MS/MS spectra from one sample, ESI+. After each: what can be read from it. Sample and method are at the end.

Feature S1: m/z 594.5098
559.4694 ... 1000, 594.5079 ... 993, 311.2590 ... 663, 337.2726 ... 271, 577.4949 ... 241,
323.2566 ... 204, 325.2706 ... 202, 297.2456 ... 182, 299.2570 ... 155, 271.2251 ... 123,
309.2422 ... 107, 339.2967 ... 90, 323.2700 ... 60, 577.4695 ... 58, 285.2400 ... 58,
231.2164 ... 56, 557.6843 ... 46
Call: Lipid: DG 33:3 (C36H64O5, [M+NH4]+). tR 6.9 min.

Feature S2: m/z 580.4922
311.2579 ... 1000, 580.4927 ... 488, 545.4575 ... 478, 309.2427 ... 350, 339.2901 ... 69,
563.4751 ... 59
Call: Lipid: DG 16:1_16:2 (C35H62O5, [M+NH4]+). tR 6.8 min.

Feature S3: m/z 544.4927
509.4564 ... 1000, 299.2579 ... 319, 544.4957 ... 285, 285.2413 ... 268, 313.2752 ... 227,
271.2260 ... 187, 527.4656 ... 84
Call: Fragments are those of a diacylglycerol. Mass fits DG 29:0, C32H62O5, as [M+NH4]+. tR 7.0 min.

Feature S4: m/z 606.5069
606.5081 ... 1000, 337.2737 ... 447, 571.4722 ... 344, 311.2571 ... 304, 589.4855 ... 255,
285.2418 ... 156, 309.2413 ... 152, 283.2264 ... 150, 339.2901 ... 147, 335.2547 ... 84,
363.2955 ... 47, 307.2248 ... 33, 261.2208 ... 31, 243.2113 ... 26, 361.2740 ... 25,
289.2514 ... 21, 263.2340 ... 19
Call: Fragments are those of a diacylglycerol. Mass fits DG 34:4, C37H64O5, as [M+NH4]+. tR 6.9 min.

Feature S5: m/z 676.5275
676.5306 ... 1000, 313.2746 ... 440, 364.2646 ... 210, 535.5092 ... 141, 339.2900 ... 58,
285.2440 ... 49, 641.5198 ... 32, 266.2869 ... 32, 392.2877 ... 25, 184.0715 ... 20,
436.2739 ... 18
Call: C37H74NO7P, [M+H]+: PE O-32:1 or an isomer (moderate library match). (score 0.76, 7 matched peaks). tR 7.1 min.

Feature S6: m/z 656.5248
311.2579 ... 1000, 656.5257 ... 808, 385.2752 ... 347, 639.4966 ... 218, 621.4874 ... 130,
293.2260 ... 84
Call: diacylglycerol; DG 16:1_22:6; C41H66O5; [M+NH4]+. tR 7.0 min.

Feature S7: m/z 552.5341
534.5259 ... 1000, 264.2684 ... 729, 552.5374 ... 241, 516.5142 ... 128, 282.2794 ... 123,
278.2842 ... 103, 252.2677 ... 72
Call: ceramide; Cer 18:1;O2/17:0; C35H69NO3; [M+H]+. Double-bond positions are not determined. tR 7.1 min.

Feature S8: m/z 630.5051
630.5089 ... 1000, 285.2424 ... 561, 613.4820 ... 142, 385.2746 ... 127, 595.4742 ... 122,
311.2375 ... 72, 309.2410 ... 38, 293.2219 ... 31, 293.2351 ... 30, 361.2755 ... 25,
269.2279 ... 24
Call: Best ion formula, uncertain: C39H68NO5+. tR 6.9 min.

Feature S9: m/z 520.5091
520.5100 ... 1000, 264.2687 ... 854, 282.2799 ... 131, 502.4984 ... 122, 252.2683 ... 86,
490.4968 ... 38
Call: Composition C34H66NO2+; not identified further. Confidence 1.00. tR 6.8 min.

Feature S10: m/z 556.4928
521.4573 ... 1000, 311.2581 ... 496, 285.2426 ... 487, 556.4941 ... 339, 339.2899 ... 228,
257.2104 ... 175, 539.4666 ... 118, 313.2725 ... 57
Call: diacylglycerol; DG 30:1; C33H62O5; [M+NH4]+. tR 6.8 min.

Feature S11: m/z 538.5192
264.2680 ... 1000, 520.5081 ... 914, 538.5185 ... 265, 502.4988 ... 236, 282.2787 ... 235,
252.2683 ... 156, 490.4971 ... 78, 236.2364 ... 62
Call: [M+H]+ of Cer 18:1;O2/16:0, C34H67NO3 (rule-based lipid annotation). tR 6.8 min.

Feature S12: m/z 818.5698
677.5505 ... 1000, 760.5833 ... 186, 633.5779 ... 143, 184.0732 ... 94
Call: Composition C47H81NO8P+; not identified further. Confidence 0.96. tR 7.0 min.

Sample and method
Method: positive mode QTOF lipidomics
Run type: pooled QC
Study: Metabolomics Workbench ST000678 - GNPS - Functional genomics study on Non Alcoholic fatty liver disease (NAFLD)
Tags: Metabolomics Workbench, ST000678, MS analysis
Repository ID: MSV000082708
